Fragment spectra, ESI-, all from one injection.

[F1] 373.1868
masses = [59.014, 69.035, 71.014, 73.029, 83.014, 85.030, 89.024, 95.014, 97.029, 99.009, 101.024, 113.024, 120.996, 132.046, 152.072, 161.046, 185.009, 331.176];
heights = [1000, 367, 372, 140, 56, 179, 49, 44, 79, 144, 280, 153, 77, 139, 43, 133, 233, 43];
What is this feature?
The ion is C18H29O8-. (p = 1.00). Energy setting: 27.5.
Peak formulas, by exact mass: 59.014: C2H3O2- | 69.035: C4H5O- | 71.014: C3H3O2- | 73.029: C3H5O2- | 83.014: C4H3O2- | 85.030: C4H5O2- | 89.024: C3H5O3- | 95.014: C5H3O2- | 97.029: C5H5O2- | 99.009: C4H3O3- | 101.024: C4H5O3- | 113.024: C5H5O3- | 161.046: C6H9O5- | 185.009: C7H5O6-

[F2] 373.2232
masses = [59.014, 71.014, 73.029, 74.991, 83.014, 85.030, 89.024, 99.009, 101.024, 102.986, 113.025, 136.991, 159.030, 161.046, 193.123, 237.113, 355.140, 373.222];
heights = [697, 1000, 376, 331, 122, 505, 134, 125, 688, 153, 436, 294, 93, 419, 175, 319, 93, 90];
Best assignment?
Likely formula C19H34O7 ([M-H]-, ion C19H33O7-). Class: Prenol lipids. (p = 0.96). Energy setting: 27.5.
Peak formulas, by exact mass: 59.014: C2H3O2- | 71.014: C3H3O2- | 73.029: C3H5O2- | 83.014: C4H3O2- | 85.030: C4H5O2- | 89.024: C3H5O3- | 99.009: C4H3O3- | 101.024: C4H5O3- | 113.025: C5H5O3- | 159.030: C6H7O5- | 161.046: C6H9O5- | 193.123: C12H17O2- | 373.222: C19H33O7- (precursor)

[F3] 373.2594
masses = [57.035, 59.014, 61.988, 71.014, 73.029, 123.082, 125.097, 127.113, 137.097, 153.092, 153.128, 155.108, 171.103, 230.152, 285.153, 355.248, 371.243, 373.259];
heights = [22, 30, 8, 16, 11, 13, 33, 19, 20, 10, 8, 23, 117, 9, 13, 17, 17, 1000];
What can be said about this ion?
Likely formula C20H38O6 ([M-H]-, ion C20H37O6-). (p = 0.98). Energy setting: 27.5.
Peak formulas, by exact mass: 57.035: C3H5O- | 59.014: C2H3O2- | 71.014: C3H3O2- | 73.029: C3H5O2- | 123.082: C8H11O- | 125.097: C8H13O- | 127.113: C8H15O- | 137.097: C9H13O- | 153.092: C9H13O2- | 153.128: C10H17O- | 155.108: C9H15O2- | 171.103: C9H15O3- | 373.259: C20H37O6- (precursor)

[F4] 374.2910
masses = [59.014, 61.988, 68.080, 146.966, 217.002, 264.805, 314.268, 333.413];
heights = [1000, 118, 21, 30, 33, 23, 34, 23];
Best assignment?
The ion is C20H40NO5-. (p = 0.98). Energy setting: 27.5.
Peak formulas, by exact mass: 59.014: C2H3O2-

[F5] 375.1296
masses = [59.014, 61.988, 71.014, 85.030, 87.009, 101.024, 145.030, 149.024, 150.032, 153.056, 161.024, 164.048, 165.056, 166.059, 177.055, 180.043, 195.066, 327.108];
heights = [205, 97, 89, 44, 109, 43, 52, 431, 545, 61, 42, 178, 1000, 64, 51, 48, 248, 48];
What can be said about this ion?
Likely formula C16H24O10 ([M-H]-, ion C16H23O10-). Class: Organooxygen compounds. (p = 0.99). Energy setting: 27.5.
Structure candidates for C16H24O10 [M-H]-, most likely first: Guaiacylglycerol 2-glucoside, COc1cc(C(O)C(CO)OC2OC(CO)C(O)C(O)C2O)ccc1O 0.20 | COc1cc(C(CO)C(O)OC2OC(CO)C(O)C(O)C2O)ccc1O 0.05 | COc1cc(C(O)C(O)CO)ccc1OC1OC(CO)C(O)C(O)C1O 0.04 | something else 0.71
Peak formulas, by exact mass: 59.014: C2H3O2- | 71.014: C3H3O2- | 85.030: C4H5O2- | 87.009: C3H3O3- | 101.024: C4H5O3- | 145.030: C9H5O2- | 149.024: C8H5O3- | 150.032: C8H6O3-• | 153.056: C8H9O3- | 161.024: C9H5O3- | 164.048: C9H8O3-• | 165.056: C9H9O3- | 195.066: C10H11O4- | 327.108: C15H19O8- (loss of CH4O2)

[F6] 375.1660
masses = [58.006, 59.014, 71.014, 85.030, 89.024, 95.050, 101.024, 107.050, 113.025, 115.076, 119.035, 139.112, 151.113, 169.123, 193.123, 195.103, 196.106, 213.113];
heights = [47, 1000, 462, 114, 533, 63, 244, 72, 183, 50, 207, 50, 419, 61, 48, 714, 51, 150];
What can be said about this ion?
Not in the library, but it fragments like 12:4+3O fatty acyl hexoside (O=C(O)CC1CCC(=O)C1CC=CCCOC1OC(CO)C(O)C(O)C1O) offset by -12.0000 = -C. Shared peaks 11, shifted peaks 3. Likely C17H28O9, observed as [M-H]-. The scaffold is a hypothesis. Energy setting: 27.5.
Peak formulas, by exact mass: 59.014: C2H3O2- | 71.014: C3H3O2- | 85.030: C4H5O2- | 89.024: C3H5O3- | 101.024: C4H5O3- | 113.025: C5H5O3- | 119.035: C4H7O4- | 151.113: C10H15O- | 195.103: C11H15O3-

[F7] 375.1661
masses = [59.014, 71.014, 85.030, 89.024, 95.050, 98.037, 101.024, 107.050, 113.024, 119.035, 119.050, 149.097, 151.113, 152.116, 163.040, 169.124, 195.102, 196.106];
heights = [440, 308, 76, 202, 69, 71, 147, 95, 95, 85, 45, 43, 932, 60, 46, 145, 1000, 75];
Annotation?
Likely formula C17H28O9 ([M-H]-, ion C17H27O9-). (p = 0.99). Energy setting: 27.5.
Peak formulas, by exact mass: 59.014: C2H3O2- | 71.014: C3H3O2- | 85.030: C4H5O2- | 89.024: C3H5O3- | 95.050: C6H7O- | 101.024: C4H5O3- | 107.050: C7H7O- | 113.024: C5H5O3- | 119.035: C4H7O4- | 119.050: C8H7O- | 149.097: C10H13O- | 151.113: C10H15O- | 163.040: C9H7O3- | 169.124: C10H17O2- | 195.102: C11H15O3-

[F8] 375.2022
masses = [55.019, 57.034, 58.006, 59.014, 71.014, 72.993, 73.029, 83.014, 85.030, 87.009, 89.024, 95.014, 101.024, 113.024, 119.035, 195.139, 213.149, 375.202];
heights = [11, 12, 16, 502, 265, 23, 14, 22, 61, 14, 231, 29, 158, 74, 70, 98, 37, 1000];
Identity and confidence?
Likely formula C18H32O8 ([M-H]-, ion C18H31O8-). (p = 0.99). Energy setting: 27.5.
Structure candidates for C18H32O8 [M-H]-, most likely first: O=C(O)CCCCCCCC=CCCOC1OC(CO)C(O)C(O)C1O 0.25 | something else 0.75
Peak formulas, by exact mass: 59.014: C2H3O2- | 71.014: C3H3O2- | 72.993: C2HO3- | 83.014: C4H3O2- | 85.030: C4H5O2- | 89.024: C3H5O3- | 95.014: C5H3O2- | 101.024: C4H5O3- | 113.024: C5H5O3- | 119.035: C4H7O4- | 195.139: C12H19O2- | 375.202: C18H31O8- (precursor)

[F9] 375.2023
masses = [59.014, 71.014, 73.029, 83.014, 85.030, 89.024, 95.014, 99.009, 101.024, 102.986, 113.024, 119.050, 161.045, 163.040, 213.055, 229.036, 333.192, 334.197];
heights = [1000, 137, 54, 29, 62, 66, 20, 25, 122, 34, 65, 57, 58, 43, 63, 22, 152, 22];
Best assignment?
The ion is C18H31O8-. (p = 1.00). Energy setting: 27.5.
Peak formulas, by exact mass: 59.014: C2H3O2- | 71.014: C3H3O2- | 73.029: C3H5O2- | 85.030: C4H5O2- | 89.024: C3H5O3- | 101.024: C4H5O3- | 113.024: C5H5O3- | 119.050: C8H7O- | 161.045: C6H9O5- | 163.040: C9H7O3-

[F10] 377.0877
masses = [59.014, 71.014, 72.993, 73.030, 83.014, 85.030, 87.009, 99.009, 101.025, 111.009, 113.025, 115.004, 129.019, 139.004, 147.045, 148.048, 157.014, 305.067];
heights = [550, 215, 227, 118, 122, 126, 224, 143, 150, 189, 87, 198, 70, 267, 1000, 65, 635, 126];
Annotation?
Likely formula C18H18O9 ([M-H]-, ion C18H17O9-). (p = 0.95). Energy setting: 27.5.
Peak formulas, by exact mass: 59.014: C2H3O2- | 71.014: C3H3O2- | 72.993: C2HO3- | 73.030: C3H5O2- | 83.014: C4H3O2- | 85.030: C4H5O2- | 87.009: C3H3O3- | 99.009: C4H3O3- | 101.025: C4H5O3- | 111.009: C5H3O3- | 113.025: C5H5O3- | 115.004: C4H3O4- | 129.019: C5H5O4- | 147.045: C9H7O2- | 157.014: C6H5O5- | 305.067: C15H13O7- (loss of C3H4O2)

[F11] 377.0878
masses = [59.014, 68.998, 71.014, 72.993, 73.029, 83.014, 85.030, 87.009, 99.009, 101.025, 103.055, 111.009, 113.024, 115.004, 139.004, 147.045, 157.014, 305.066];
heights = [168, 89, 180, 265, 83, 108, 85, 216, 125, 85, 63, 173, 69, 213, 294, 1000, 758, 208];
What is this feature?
Likely formula C18H18O9 ([M-H]-, ion C18H17O9-). (p = 0.95). Energy setting: 27.5.
Peak formulas, by exact mass: 59.014: C2H3O2- | 68.998: C3HO2- | 71.014: C3H3O2- | 72.993: C2HO3- | 73.029: C3H5O2- | 83.014: C4H3O2- | 85.030: C4H5O2- | 87.009: C3H3O3- | 99.009: C4H3O3- | 101.025: C4H5O3- | 103.055: C8H7- | 111.009: C5H3O3- | 113.024: C5H5O3- | 115.004: C4H3O4- | 147.045: C9H7O2- | 157.014: C6H5O5-

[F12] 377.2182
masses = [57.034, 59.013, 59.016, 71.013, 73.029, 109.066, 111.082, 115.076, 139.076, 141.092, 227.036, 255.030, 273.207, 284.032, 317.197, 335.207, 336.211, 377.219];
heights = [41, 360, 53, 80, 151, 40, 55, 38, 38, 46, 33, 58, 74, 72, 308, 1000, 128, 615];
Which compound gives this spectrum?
The ion is C18H33O8-. (p = 0.95). Energy setting: 27.5.
Peak formulas, by exact mass: 109.066: C7H9O- | 111.082: C7H11O- | 141.092: C8H13O2- | 317.197: C16H29O6- (loss of C2H4O2) | 335.207: C16H31O7- (loss of C2H2O) | 377.219: C18H33O8- (precursor)

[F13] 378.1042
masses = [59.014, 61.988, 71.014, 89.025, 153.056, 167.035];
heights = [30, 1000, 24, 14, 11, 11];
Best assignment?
Level 4: C14H20NO11-. Energy setting: 27.5.

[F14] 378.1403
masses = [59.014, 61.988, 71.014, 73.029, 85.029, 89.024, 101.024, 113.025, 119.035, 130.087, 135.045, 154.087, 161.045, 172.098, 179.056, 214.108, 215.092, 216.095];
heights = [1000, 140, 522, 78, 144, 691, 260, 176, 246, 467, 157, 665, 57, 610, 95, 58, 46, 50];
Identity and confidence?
Tentative composition C15H24NO10-. (p = 0.83). Energy setting: 27.5.
Peak formulas, by exact mass: 59.014: C2H3O2- | 71.014: C3H3O2- | 73.029: C3H5O2- | 85.029: C4H5O2- | 89.024: C3H5O3- | 101.024: C4H5O3- | 113.025: C5H5O3- | 119.035: C4H7O4- | 130.087: C6H12NO2- | 135.045: C8H7O2- | 154.087: C8H12NO2- | 161.045: C6H9O5- | 172.098: C8H14NO3- | 179.056: C6H11O6- | 214.108: C10H16NO4-

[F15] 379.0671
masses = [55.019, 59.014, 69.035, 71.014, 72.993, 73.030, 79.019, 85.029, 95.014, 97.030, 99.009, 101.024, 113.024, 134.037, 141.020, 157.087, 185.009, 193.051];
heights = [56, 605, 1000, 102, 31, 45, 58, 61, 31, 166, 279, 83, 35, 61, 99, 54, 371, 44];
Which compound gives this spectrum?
Likely formula C17H16O10 ([M-H]-, ion C17H15O10-). (p = 0.97). Energy setting: 27.5.
Peak formulas, by exact mass: 55.019: C3H3O- | 59.014: C2H3O2- | 69.035: C4H5O- | 71.014: C3H3O2- | 73.030: C3H5O2- | 79.019: C5H3O- | 85.029: C4H5O2- | 97.030: C5H5O2- | 99.009: C4H3O3- | 101.024: C4H5O3- | 141.020: C6H5O4- | 185.009: C7H5O6- | 193.051: C10H9O4-

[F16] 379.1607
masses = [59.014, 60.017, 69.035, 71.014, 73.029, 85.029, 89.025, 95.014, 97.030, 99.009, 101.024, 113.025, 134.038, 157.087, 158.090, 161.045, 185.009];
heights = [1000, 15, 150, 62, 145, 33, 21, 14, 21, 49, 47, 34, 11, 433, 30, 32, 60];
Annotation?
The ion is C16H27O10-. (p = 1.00). Energy setting: 27.5.
Peak formulas, by exact mass: 59.014: C2H3O2- | 69.035: C4H5O- | 71.014: C3H3O2- | 73.029: C3H5O2- | 99.009: C4H3O3- | 101.024: C4H5O3- | 157.087: C8H13O3- | 185.009: C7H5O6-

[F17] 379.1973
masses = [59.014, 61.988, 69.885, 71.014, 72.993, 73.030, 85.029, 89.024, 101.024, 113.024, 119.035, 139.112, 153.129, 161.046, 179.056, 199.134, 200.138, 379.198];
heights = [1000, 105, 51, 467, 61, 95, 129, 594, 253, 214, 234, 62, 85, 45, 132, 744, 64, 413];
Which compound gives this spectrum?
The ion is C17H31O9-. Class: Fatty Acyls. (p = 1.00). Energy setting: 27.5.
Peak formulas, by exact mass: 59.014: C2H3O2- | 71.014: C3H3O2- | 72.993: C2HO3- | 73.030: C3H5O2- | 85.029: C4H5O2- | 89.024: C3H5O3- | 101.024: C4H5O3- | 113.024: C5H5O3- | 119.035: C4H7O4- | 139.112: C9H15O- | 153.129: C10H17O- | 161.046: C6H9O5- | 179.056: C6H11O6- | 199.134: C11H19O3- | 379.198: C17H31O9- (precursor)

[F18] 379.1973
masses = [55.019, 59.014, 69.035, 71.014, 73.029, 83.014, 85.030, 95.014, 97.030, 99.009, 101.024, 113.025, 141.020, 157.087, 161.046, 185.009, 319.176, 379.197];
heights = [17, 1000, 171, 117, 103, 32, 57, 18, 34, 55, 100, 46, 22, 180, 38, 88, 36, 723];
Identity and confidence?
The ion is C17H31O9-. (p = 1.00). Energy setting: 27.5.
Peak formulas, by exact mass: 59.014: C2H3O2- | 69.035: C4H5O- | 71.014: C3H3O2- | 73.029: C3H5O2- | 85.030: C4H5O2- | 99.009: C4H3O3- | 101.024: C4H5O3- | 113.025: C5H5O3- | 157.087: C8H13O3- | 185.009: C7H5O6- | 379.197: C17H31O9- (precursor)

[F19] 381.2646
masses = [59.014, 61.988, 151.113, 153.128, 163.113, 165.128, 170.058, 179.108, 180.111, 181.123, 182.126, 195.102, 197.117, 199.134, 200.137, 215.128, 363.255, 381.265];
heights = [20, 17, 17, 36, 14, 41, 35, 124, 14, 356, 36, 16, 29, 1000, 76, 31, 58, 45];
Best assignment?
The ion is C22H37O5-. (p = 1.00). Energy setting: 27.5.
Peak formulas, by exact mass: 165.128: C11H17O- | 179.108: C11H15O2- | 181.123: C11H17O2- | 199.134: C11H19O3- | 363.255: C22H35O4- (loss of H2O) | 381.265: C22H37O5- (precursor)

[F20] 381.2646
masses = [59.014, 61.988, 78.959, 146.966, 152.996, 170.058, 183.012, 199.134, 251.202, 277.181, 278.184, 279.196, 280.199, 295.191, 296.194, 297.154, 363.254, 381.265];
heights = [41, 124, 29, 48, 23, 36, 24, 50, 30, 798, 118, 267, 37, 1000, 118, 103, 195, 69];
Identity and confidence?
The ion is C22H37O5-. Class: Fatty Acyls. (p = 1.00). Energy setting: 27.5.
Peak formulas, by exact mass: 59.014: C2H3O2- | 199.134: C11H19O3- | 277.181: C17H25O3- | 295.191: C17H27O4- (loss of C5H10O) | 381.265: C22H37O5- (precursor)

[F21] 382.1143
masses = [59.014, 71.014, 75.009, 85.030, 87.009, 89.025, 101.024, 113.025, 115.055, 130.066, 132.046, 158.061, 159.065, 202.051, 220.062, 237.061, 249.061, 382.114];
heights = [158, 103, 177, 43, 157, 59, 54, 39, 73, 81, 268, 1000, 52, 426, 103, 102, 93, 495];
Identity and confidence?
Likely formula C17H21NO9 ([M-H]-, ion C17H20NO9-). (p = 1.00). Energy setting: 27.5.
Structure candidates for C17H21NO9 [M-H]-, most likely first: O=C(O)C(Cc1c[nH]c2ccc(O)cc12)OC1OC(CO)C(O)C(O)C1O (in silico) 0.09 | O=C(O)C(CC1C(=O)Nc2ccccc21)OC1OC(CO)C(O)C(O)C1O (in silico) 0.03 | something else 0.88
Peak formulas, by exact mass: 59.014: C2H3O2- | 71.014: C3H3O2- | 75.009: C2H3O3- | 85.030: C4H5O2- | 87.009: C3H3O3- | 89.025: C3H5O3- | 101.024: C4H5O3- | 115.055: C9H7- | 130.066: C9H8N- | 132.046: C8H6NO- | 158.061: C10H8NO- | 202.051: C11H8NO3- | 220.062: C11H10NO4- | 249.061: C9H13O8- | 382.114: C17H20NO9- (precursor)

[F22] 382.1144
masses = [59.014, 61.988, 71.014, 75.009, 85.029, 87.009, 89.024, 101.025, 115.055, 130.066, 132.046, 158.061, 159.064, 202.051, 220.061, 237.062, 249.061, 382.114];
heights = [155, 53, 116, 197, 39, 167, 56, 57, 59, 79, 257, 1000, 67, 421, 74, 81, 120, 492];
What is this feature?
Likely formula C17H21NO9 ([M-H]-, ion C17H20NO9-). (p = 1.00). Energy setting: 27.5.
Structure candidates for C17H21NO9 [M-H]-, most likely first: O=C(O)C(Cc1c[nH]c2ccc(O)cc12)OC1OC(CO)C(O)C(O)C1O (in silico) 0.09 | O=C(O)C(CC1C(=O)Nc2ccccc21)OC1OC(CO)C(O)C(O)C1O (in silico) 0.03 | something else 0.88
Peak formulas, by exact mass: 59.014: C2H3O2- | 71.014: C3H3O2- | 75.009: C2H3O3- | 87.009: C3H3O3- | 89.024: C3H5O3- | 101.025: C4H5O3- | 115.055: C9H7- | 130.066: C9H8N- | 132.046: C8H6NO- | 158.061: C10H8NO- | 202.051: C11H8NO3- | 220.061: C11H10NO4- | 237.062: C8H13O8- | 382.114: C17H20NO9- (precursor)

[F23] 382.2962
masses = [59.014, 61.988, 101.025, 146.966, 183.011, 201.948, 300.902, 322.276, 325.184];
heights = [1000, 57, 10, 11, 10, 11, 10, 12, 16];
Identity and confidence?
Tentative composition C22H40NO4-. (p = 0.69). Energy setting: 27.5.
Structure candidates for C22H41NO4 [M-H]-, most likely first: [(E,2S,3R)-2-acetamido-3-hydroxyoctadec-4-enyl] acetate, CCCCCCCCCCCCCC=CC(O)C(COC(C)=O)NC(C)=O 0.13 | something else 0.87
Peak formulas, by exact mass: 59.014: C2H3O2-

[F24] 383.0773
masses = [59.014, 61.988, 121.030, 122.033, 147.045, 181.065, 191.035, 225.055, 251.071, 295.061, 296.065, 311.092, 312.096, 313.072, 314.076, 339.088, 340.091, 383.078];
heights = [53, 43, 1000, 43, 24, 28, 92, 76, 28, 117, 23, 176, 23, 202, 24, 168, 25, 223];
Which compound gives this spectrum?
Likely formula C20H16O8 ([M-H]-, ion C20H15O8-). (p = 0.95). Energy setting: 27.5.
Structure candidates for C20H16O8 [M-H]-, most likely first: O=C1OCCOC(=O)c2ccc(cc2)C(=O)OCCOC(=O)c2ccc1cc2 0.34 | O=C1OCCOC(=O)c2ccccc2C(=O)OCCOC(=O)c2ccccc21 0.15 | O=C1OCCOC(=O)c2cccc(c2)C(=O)OCCOC(=O)c2cccc1c2 0.09 | something else 0.42
Peak formulas, by exact mass: 59.014: C2H3O2- | 121.030: C7H5O2- | 191.035: C10H7O4- | 295.061: C17H11O5- (loss of C3H4O3) | 313.072: C17H13O6- (loss of C3H2O2) | 339.088: C19H15O6- (loss of CO2) | 383.078: C20H15O8- (precursor)

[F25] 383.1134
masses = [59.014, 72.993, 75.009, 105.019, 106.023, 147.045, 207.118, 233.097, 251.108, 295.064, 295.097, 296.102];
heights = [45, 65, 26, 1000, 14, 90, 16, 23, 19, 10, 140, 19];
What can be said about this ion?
Likely formula C21H20O7 ([M-H]-, ion C21H19O7-). (p = 0.94). Energy setting: 27.5.
Peak formulas, by exact mass: 59.014: C2H3O2- | 72.993: C2HO3- | 105.019: C3H5O4- | 147.045: C9H7O2- | 295.097: C18H15O4- (loss of C3H4O3)

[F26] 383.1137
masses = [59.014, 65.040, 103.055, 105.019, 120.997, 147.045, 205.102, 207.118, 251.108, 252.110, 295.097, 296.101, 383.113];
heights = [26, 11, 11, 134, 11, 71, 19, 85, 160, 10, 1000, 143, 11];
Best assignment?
Likely formula C21H20O7 ([M-H]-, ion C21H19O7-). (p = 0.99). Energy setting: 27.5.
Peak formulas, by exact mass: 105.019: C3H5O4- | 147.045: C9H7O2- | 207.118: C16H15- | 251.108: C17H15O2- | 295.097: C18H15O4- (loss of C3H4O3) | 383.113: C21H19O7- (precursor)

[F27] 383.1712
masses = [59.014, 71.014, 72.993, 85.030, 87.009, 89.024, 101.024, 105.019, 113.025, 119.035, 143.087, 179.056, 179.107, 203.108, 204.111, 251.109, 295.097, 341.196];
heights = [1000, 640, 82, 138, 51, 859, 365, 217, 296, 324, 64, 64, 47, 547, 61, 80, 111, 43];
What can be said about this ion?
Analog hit: Benzenepentanoic acid, beta-(hexopyranosyloxy)- | O=C(O)CC(CCc1ccccc1)OC1OC(CO)C(O)C(O)C1O | [M-H]- | delta +28.0313 | +C2H4. (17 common, 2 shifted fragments) Likely C19H28O8, observed as [M-H]-. The scaffold is a hypothesis. Energy setting: 27.5.
Peak formulas, by exact mass: 59.014: C2H3O2- | 71.014: C3H3O2- | 72.993: C2HO3- | 85.030: C4H5O2- | 87.009: C3H3O3- | 89.024: C3H5O3- | 101.024: C4H5O3- | 113.025: C5H5O3- | 119.035: C4H7O4- | 179.056: C6H11O6- | 203.108: C13H15O2-

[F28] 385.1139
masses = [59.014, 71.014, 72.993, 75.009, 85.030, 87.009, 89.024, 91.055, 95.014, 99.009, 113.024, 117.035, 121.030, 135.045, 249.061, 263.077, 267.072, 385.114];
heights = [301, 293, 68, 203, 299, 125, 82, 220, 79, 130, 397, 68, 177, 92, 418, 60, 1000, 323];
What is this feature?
Likely formula C17H22O10 ([M-H]-, ion C17H21O10-). Class: Organooxygen compounds. (p = 0.99). Energy setting: 27.5.
Structure candidates for C17H22O10 [M-H]-, most likely first: O=C(Cc1ccccc1)OCC(O)COC1OC(C(=O)O)C(O)C(O)C1O (in silico) 0.12 | O=C(Cc1ccccc1)OCC(CO)OC1OC(C(=O)O)C(O)C(O)C1O (in silico) 0.03 | something else 0.85
Peak formulas, by exact mass: 59.014: C2H3O2- | 71.014: C3H3O2- | 72.993: C2HO3- | 75.009: C2H3O3- | 85.030: C4H5O2- | 87.009: C3H3O3- | 89.024: C3H5O3- | 91.055: C7H7- | 95.014: C5H3O2- | 99.009: C4H3O3- | 113.024: C5H5O3- | 117.035: C8H5O- | 121.030: C7H5O2- | 135.045: C8H7O2- | 249.061: C9H13O8- | 263.077: C10H15O8- | 267.072: C9H15O9- | 385.114: C17H21O10- (precursor)

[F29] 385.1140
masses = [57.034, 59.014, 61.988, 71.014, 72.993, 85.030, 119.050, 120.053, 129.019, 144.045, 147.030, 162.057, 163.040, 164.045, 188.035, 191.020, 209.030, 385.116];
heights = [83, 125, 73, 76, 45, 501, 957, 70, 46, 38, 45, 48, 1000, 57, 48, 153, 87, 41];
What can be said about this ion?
The ion is C17H21O10-. (p = 0.94). Energy setting: 27.5.
Structure candidates for C15H18O8 [M+CH3COO]-, most likely first: O=C(O)C=Cc1ccc(OC2OC(CO)C(O)C(O)C2O)cc1 0.17 | O=C(O)C=Cc1ccccc1OC1OC(CO)C(O)C(O)C1O 0.10 | something else 0.73
Peak formulas, by exact mass: 57.034: C3H5O- | 59.014: C2H3O2- | 71.014: C3H3O2- | 72.993: C2HO3- | 85.030: C4H5O2- | 119.050: C8H7O- | 129.019: C5H5O4- | 147.030: C5H7O5- | 163.040: C9H7O3- | 191.020: C6H7O7- | 209.030: C6H9O8- | 385.116: C17H21O10- (precursor)

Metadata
Study organism: Euonymus alatus
MS platform: Q Exactive
Title: Reference metabolome of Euonymus alatus, several tissues, redundant spectra removed
